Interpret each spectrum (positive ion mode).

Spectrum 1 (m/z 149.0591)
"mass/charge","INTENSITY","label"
"50.0159","1",""
"51.0257","7",""
"53.0411","5",""
"65.0399","37",""
"77.0393","46","C6H5+ (loss of C3H4O2)"
"79.0539","2",""
"80.0270","2",""
"93.0335","11","C6H5O+ (loss of C3H4O)"
"95.0488","3","C6H7O+ (loss of C3H2O)"
"105.0334","61","C7H5O+ (loss of C2H4O)"
"105.0685","4","C8H9+ (loss of CO2)"
"111.0437","1",""
"119.0835","1",""
"121.0280","39","C7H5O2+ (loss of C2H4)"
"133.0665","4",""
"149.0584","100","C9H9O2+ (precursor)"
Assignment: Composition C9H9O2+; not identified further. Eluted at 40 s.
Structure candidates for C9H10O3 [M+H-H2O]+, most likely first: Ethyl salicylate, CCOC(=O)c1ccccc1O (0.36); 2-Ethoxybenzoic acid, CCOc1ccccc1C(=O)O (0.03); not listed (0.61)

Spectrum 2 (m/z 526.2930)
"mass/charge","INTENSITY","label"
"119.0853","1",""
"129.0685","1",""
"131.0841","1",""
"198.0521","1",""
"311.2381","2",""
"337.2769","2",""
"354.2773","3",""
"385.2720","50","C25H37O3+ (loss of C2H8NO4P)"
"467.2731","6",""
"508.2831","14","C27H43NO6P+ (loss of H2O)"
"526.2925","100","C27H45NO7P+ (precursor)"
Assignment: lysophosphatidylethanolamine; LPE 22:6; C27H44NO7P; [M+H]+. Eluted at 75 s.

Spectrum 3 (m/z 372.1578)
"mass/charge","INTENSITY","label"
"133.0750","1","C8H9N2+"
"148.0498","22","C7H6N3O+ from *Cn1nc2ccccn2c1=O"
"148.0856","5","C8H10N3+"
"176.0811","44","C9H10N3O+ from *CCCn1nc2ccccn2c1=O"
"372.1586","100","C19H23ClN5O+ (precursor)"
Assignment: Level 2: Trazodone | C19H22ClN5O | [M+H]+ | O=c1n(CCCN2CCN(c3cccc(Cl)c3)CC2)nc2ccccn12. Compound class: Diazinanes. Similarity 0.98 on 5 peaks. Eluted at 33 s.

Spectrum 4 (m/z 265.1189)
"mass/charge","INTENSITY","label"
"83.0608","3","C4H7N2+ (loss of C9H10O4)"
"84.0449","24","C4H6NO+ (loss of C9H11NO3)"
"91.0543","21","C7H7+ benzyl/tropylium"
"129.0648","11","C5H9N2O2+ (loss of C8H8O2)"
"130.0491","100","C5H8NO3+ from *C(CCC(N)=O)C(=O)O"
"136.0746","15","C8H10NO+ from *NC(=O)Cc1ccccc1"
"147.0750","12","C5H11N2O3+ from *NC(CCC(N)=O)C(=O)O"
"149.0223","20",""
"219.1113","3","C12H15N2O2+ (loss of CH2O2)"
"247.1066","8","C13H15N2O3+ (loss of H2O)"
"248.0910","12","C13H14NO4+ (loss of NH3)"
"265.1177","46","C13H17N2O4+ (precursor)"
Assignment: Phenylacetylglutamine, C13H16N2O4, [M+H]+, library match (level 2). SMILES NC(=O)CCC(NC(=O)Cc1ccccc1)C(=O)O. (Organic acids and derivatives / Carboxylic acids and derivatives). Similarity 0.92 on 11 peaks. Eluted at 22 s.

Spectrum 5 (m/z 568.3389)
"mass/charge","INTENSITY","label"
"86.0969","1",""
"104.1071","6","C5H14NO+"
"124.9991","2","C2H6O4P+"
"184.0731","29","C5H15NO4P+"
"258.1091","1",""
"509.2559","2",""
"550.3306","12","C30H49NO6P+ (loss of H2O)"
"566.5159","1",""
"568.3406","100","C30H51NO7P+ (precursor)"
Assignment: Fragments are those of a lysophosphatidylcholine. Mass fits LPC 22:6, C30H50NO7P, as [M+H]+. Eluted at 79 s.

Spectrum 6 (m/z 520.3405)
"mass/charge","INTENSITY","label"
"60.0828","2",""
"86.0974","5","C5H12N+"
"104.1074","24","C5H14NO+"
"124.9996","8","C2H6O4P+"
"166.0619","3",""
"184.0726","80","C5H15NO4P+"
"258.1096","4","C8H21NO6P+"
"337.2737","5","C21H37O3+ (loss of C5H14NO4P)"
"443.2550","3",""
"502.3288","46","C26H49NO6P+ (loss of H2O)"
"518.6668","4",""
"520.3380","100","C26H51NO7P+ (precursor)"
Assignment: Fragments are those of a lysophosphatidylcholine. Mass fits LPC 18:2, C26H50NO7P, as [M+H]+. Eluted at 82 s.

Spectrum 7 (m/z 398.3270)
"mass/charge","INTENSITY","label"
"85.0290","13","C4H5O2+"
"101.0236","3","C4H5O3+"
"107.0850","6","C8H11+"
"108.0892","3",""
"119.0848","11","C9H11+"
"120.0881","6",""
"129.0538","2","C6H9O3+"
"133.0638","8","C9H9O+"
"134.0672","5",""
"135.0799","20","C9H11O+"
"136.0833","12",""
"144.1001","2",""
"146.1032","2",""
"149.0950","3","C10H13O+"
"150.0983","2",""
"157.0978","1",""
"161.0952","2","C11H13O+"
"172.1200","2",""
"199.1115","3","C14H15O+ (loss of C9H29NO3)"
"200.1146","4",""
"207.1005","12","C12H15O3+ (loss of C11H29NO)"
"208.1035","12",""
"218.1246","2",""
"263.1266","8",""
"264.1296","14",""
"338.9688","2",""
"339.2527","5","C20H35O4+ (loss of C3H9N)"
"398.3267","100","C23H44NO4+ (precursor)"
Assignment: CAR 16:1, C23H43NO4, [M+H]+; acylcarnitine by its class-specific fragments. Eluted at 72 s.

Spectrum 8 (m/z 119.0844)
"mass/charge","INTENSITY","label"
"50.0179","2",""
"51.0259","5",""
"53.0406","2",""
"59.0508","2",""
"63.0234","1",""
"65.0395","9","C5H5+ (loss of C4H6)"
"77.0389","14","C6H5+ (loss of C3H6)"
"78.0469","5","C6H6+•"
"79.0548","3","C6H7+ (loss of C3H4)"
"91.0547","33","C7H7+ (loss of C2H4)"
"93.0692","1","C7H9+ (loss of C2H2)"
"95.0485","1",""
"102.0466","1",""
"103.0537","9","C8H7+ (loss of CH4)"
"104.0632","6",""
"115.0548","10",""
"116.0607","1",""
"117.0698","11",""
"119.0853","100","C9H11+ (precursor)"
Assignment: Composition C9H11+; not identified further. Likely class: Benzene and substituted derivatives. Eluted at 38 s.

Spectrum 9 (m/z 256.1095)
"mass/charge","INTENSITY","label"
"103.0539","3","C8H7+ (loss of C5H12ClNO2)"
"130.0639","9","C9H8N+ (loss of C4H11ClO2)"
"131.0724","15","C9H9N+•"
"132.0798","5","C9H10N+ (loss of C4H9ClO2)"
"139.0298","17","C8H8Cl+ (loss of C5H11NO2)"
"163.0741","4",""
"166.0408","12","C9H9ClN+ (loss of C4H10O2)"
"167.0255","3","C9H8ClO+ (loss of C4H11NO)"
"167.0485","15","C9H10ClN+•"
"184.0508","4","C9H11ClNO+ (loss of C4H8O)"
"220.0875","2","C13H15ClN+ (loss of 2 H2O)"
"238.0981","100","C13H17ClNO+ (loss of H2O)"
"256.1087","17","C13H19ClNO2+ (precursor)"
Assignment: C13H18ClNO2, seen as [M+H]+. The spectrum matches Radafaxine, CC1NC(C)(C)COC1(O)c1cccc(Cl)c1 (MSI level 2). Could also be hydroxybupropion (CC(NC(C)(C)CO)C(=O)c1cccc(Cl)c1). Compound class: Organoheterocyclic compounds > Oxazinanes. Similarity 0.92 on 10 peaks. Eluted at 30 s.

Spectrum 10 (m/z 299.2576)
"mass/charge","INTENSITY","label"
"57.0708","16","C4H9+"
"67.0538","6","C5H7+"
"69.0693","7","C5H9+"
"71.0852","6","C5H11+"
"79.0541","6","C6H7+"
"81.0695","17","C6H9+"
"83.0850","7","C6H11+"
"95.0854","8","C7H11+"
"97.0997","6","C7H13+"
"109.1010","8","C8H13+ (loss of C10H22O3)"
"119.0878","7",""
"123.1157","8","C9H15+ (loss of C9H20O3)"
"130.9357","24",""
"133.0995","7",""
"141.1255","6",""
"147.1157","8","C11H15+ (loss of C7H20O3)"
"149.1320","6","C11H17+ (loss of C7H18O3)"
"161.1308","10","C12H17+ (loss of C6H18O3)"
"175.1471","6",""
"186.9988","14",""
"238.9301","6",""
"243.0641","6",""
"245.2248","25","C18H29+ (loss of 3 H2O)"
"253.2489","17",""
"263.2361","25","C18H31O+ (loss of 2 H2O)"
"267.1982","9",""
"281.2466","100","C18H33O2+ (loss of H2O)"
"299.2572","71","C18H35O3+ (precursor)"
Assignment: C18H35O3+; most likely C18H34O3 as [M+H]+. No structure assigned. Likely class: Fatty Acyls. Eluted at 64 s.
Structure candidates for C18H34O3 [M+H]+, most likely first: 10-Oxooctadecanoic acid, CCCCCCCCC(=O)CCCCCCCCC(=O)O (0.16); FA 18:1+1O, CCCCCCCCC1OC1CCCCCCCC(=O)O (0.07); 9-Oxooctadecanoic acid, CCCCCCCCCC(=O)CCCCCCCC(=O)O (0.04); 8-oxo-octadecanoic acid, CCCCCCCCCCC(=O)CCCCCCC(=O)O (0.04); not listed (0.69)

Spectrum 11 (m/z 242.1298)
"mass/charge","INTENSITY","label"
"115.0537","16","C9H7+ (loss of C4H14ClNO)"
"116.0617","14","C9H8+•"
"117.0563","2",""
"132.0800","3","C9H10N+ (loss of C4H11ClO)"
"133.0876","3",""
"151.0295","10",""
"168.0568","100","C9H11ClN+ (loss of C4H10O)"
"186.0672","17","C9H13ClNO+ from *NC(C)C(O)c1cccc(Cl)c1"
"242.1305","39","C13H21ClNO+ (precursor)"
Assignment: Neutral formula C13H20ClNO ([M+H]+); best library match threo-Dihydrobupropion, SMILES CC(NC(C)(C)C)C(O)c1cccc(Cl)c1. Class: Benzenoids / Benzene and substituted derivatives. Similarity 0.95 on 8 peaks. Eluted at 30 s.

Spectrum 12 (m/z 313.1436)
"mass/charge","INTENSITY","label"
"65.0383","2",""
"91.0544","76","C7H7+"
"121.0284","3",""
"149.0220","100","C8H5O3+ (loss of C11H16O)"
"205.0853","19","C12H13O3+ (loss of C7H8O)"
"215.1394","2",""
"239.0700","3",""
"281.2106","4",""
"313.1412","13","C19H21O4+ (precursor)"
Assignment: Composition C19H21O4+; not identified further. Likely class: Benzene and substituted derivatives. Possibly formed in the source. Eluted at 69 s.

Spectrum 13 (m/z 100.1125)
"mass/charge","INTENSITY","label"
"53.0407","2",""
"55.0545","100","C4H7+ (loss of C2H7N)"
"83.0848","60","C6H11+ (loss of NH3)"
"100.1097","33",""
Assignment: Composition C6H14N+; not identified further. Eluted at 5 s.

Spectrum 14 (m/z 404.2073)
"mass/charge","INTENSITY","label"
"69.0345","4",""
"93.0701","4","C7H9+"
"105.0701","44","C8H9+"
"111.0444","2",""
"119.0481","3",""
"121.0642","36","C8H9O+"
"129.0545","7","C6H9O3+"
"147.0645","8","C6H11O4+"
"267.1230","17","C14H19O5+ (loss of C8H11NO)"
"281.1026","4",""
"369.1703","4",""
"387.1806","100","C22H27O6+ (loss of NH3)"
"404.2078","12","C22H30NO6+ (precursor)"
Assignment: C22H30NO6+; most likely C22H26O6 as [M+NH4]+. No structure assigned. Eluted at 31 s.
Structure candidates for C22H26O6 [M+NH4]+, most likely first: Cc1ccc(C2OC3COC(c4ccc(C)cc4)OC3C(C(O)CO)O2)cc1 (0.47); Cc1cccc(C2OC3COC(c4cccc(C)c4)OC3C(C(O)CO)O2)c1 (0.06); Cc1ccccc1C1OC2COC(c3ccccc3C)OC2C(C(O)CO)O1 (0.05); Cc1ccc(C2OCC(C3OC(c4ccc(C)cc4)OC3C(O)CO)O2)cc1 (0.04); not listed (0.38)

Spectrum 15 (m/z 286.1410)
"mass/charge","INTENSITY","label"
"69.0721","2",""
"112.0766","2",""
"115.0537","23","C9H7+ (loss of C8H13NO3)"
"117.0680","2",""
"135.0433","17","C8H7O2+ (loss of C9H13NO)"
"143.0483","12","C10H7O+ (loss of C7H13NO2)"
"151.0978","2",""
"159.0441","3",""
"171.0430","12","C11H7O2+ (loss of C6H13NO)"
"173.0574","5",""
"201.0536","70","C12H9O3+ (loss of C5H11N)"
"215.1112","1",""
"229.0919","1",""
"244.1142","4",""
"269.2104","3",""
"286.1431","100","C17H20NO3+ (precursor)"
Assignment: Composition C17H20NO3+; not identified further. Likely class: Benzodioxoles. Eluted at 35 s.

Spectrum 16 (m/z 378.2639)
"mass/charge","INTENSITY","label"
"55.0558","5",""
"83.0851","13","C6H11+"
"88.1149","2",""
"100.1123","100","C6H14N+"
"185.0806","7","C9H13O4+ (loss of C13H23N)"
"186.9774","2",""
"214.9504","5",""
"256.9636","13",""
"257.9660","16",""
"274.9773","13",""
"275.9749","5",""
"297.0084","4",""
"337.2061","3",""
"378.2643","50","C22H36NO4+ (precursor)"
Assignment: C22H36NO4+; most likely C22H35NO4 as [M+H]+. No structure assigned. Likely class: Benzene and substituted derivatives. Eluted at 71 s.

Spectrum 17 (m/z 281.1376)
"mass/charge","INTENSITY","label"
"57.0350","4",""
"61.0302","3",""
"69.0348","16",""
"83.0497","4",""
"85.0291","5","C4H5O2+ (loss of C11H16O3)"
"91.0398","3",""
"91.0549","6","C7H7+ (loss of C8H14O5)"
"105.0702","3",""
"107.0856","26","C8H11+ (loss of C7H10O5)"
"111.0442","4","C6H7O2+ (loss of C9H14O3)"
"119.0852","7","C9H11+ (loss of C6H10O5)"
"129.0541","11","C6H9O3+ (loss of C9H12O2)"
"133.0640","4",""
"135.0802","100","C9H11O+ (loss of C6H10O4)"
"147.0644","16","C6H11O4+ (loss of C9H10O)"
"281.1382","41","C15H21O5+ (precursor)"
Assignment: Composition C15H21O5+; not identified further. Eluted at 39 s.

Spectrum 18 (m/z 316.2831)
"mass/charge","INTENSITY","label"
"71.0860","4","C5H11+"
"81.0694","8","C6H9+"
"93.0719","5",""
"95.0851","9","C7H11+"
"97.0651","4",""
"97.1004","9","C7H13+"
"109.0996","4",""
"123.1159","10","C9H15+ (loss of C9H23NO3)"
"133.1011","3",""
"137.1325","3",""
"141.1283","5",""
"147.1142","6",""
"155.1413","6",""
"163.1462","3",""
"165.1254","5",""
"175.1471","3",""
"179.1445","3",""
"212.2335","4",""
"235.2398","11","C17H31+ (loss of CH7NO3)"
"245.2267","14","C18H29+ (loss of H9NO3)"
"253.2487","8",""
"256.9627","22",""
"256.9887","4",""
"263.2358","28","C18H31O+ (loss of 2 H2O + NH3)"
"281.2087","4",""
"281.2467","100","C18H33O2+ (loss of H2O + NH3)"
"299.2580","79","C18H35O3+ (loss of NH3)"
"316.2830","23","C18H38NO3+ (precursor)"
Assignment: C18H38NO3+; most likely C18H34O3 as [M+NH4]+. No structure assigned. Likely class: Fatty Acyls. Eluted at 69 s.
Structure candidates for C18H34O3 [M+NH4]+, most likely first: 10-Oxooctadecanoic acid, CCCCCCCCC(=O)CCCCCCCCC(=O)O (0.19); FA 18:1+1O, CCCCCCCCC1OC1CCCCCCCC(=O)O (0.13); 9-Oxooctadecanoic acid, CCCCCCCCCC(=O)CCCCCCCC(=O)O (0.10); 8-oxo-octadecanoic acid, CCCCCCCCCCC(=O)CCCCCCC(=O)O (0.03); 12-Oxooctadecanoic acid, CCCCCCC(=O)CCCCCCCCCCC(=O)O (0.03); not listed (0.52)

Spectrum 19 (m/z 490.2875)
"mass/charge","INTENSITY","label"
"104.1062","10","C5H14NO+"
"146.9809","5","C2H5NaO4P+"
"285.2397","6","C17H33O3+"
"431.2167","63","C19H37NaO7P+ (loss of C3H9N)"
"490.2916","100","C22H46NNaO7P+ (precursor)"
Assignment: [M+Na]+ of LPC 14:0, C22H46NO7P. Eluted at 65 s.

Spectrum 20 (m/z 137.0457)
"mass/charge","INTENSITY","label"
"55.0348","3",""
"77.9258","2",""
"78.0348","8",""
"82.0404","2","C3H4N3+ (loss of C2HNO)"
"92.0476","3",""
"94.0385","5","C4H4N3+ (loss of HNCO)"
"94.0662","3",""
"96.9213","7",""
"110.0335","10","C4H4N3O+ (loss of HCN)"
"110.0385","9",""
"119.0352","17","C5H3N4+ (loss of H2O)"
"137.0445","100","C5H5N4O+ (precursor)"
Assignment: C5H5N4O+; most likely C5H4N4O as [M+H]+. No structure assigned. Eluted at 23 s.
Structure candidates for C5H4N4O [M+H]+, most likely first: Hypoxanthine, Oc1ncnc2nc[nH]c12 (0.29); Allopurinol, Oc1ncnc2n[nH]cc12 (0.06); 8H-purin-2-ol, Oc1ncc2c(n1)=NCN=2 (0.05); not listed (0.60)

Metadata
Species: Homo sapiens
Preparation in this study: Serum lipid extraction.
Clinical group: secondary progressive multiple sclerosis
Material: serum
Method: LC-QTOF positive mode
Study: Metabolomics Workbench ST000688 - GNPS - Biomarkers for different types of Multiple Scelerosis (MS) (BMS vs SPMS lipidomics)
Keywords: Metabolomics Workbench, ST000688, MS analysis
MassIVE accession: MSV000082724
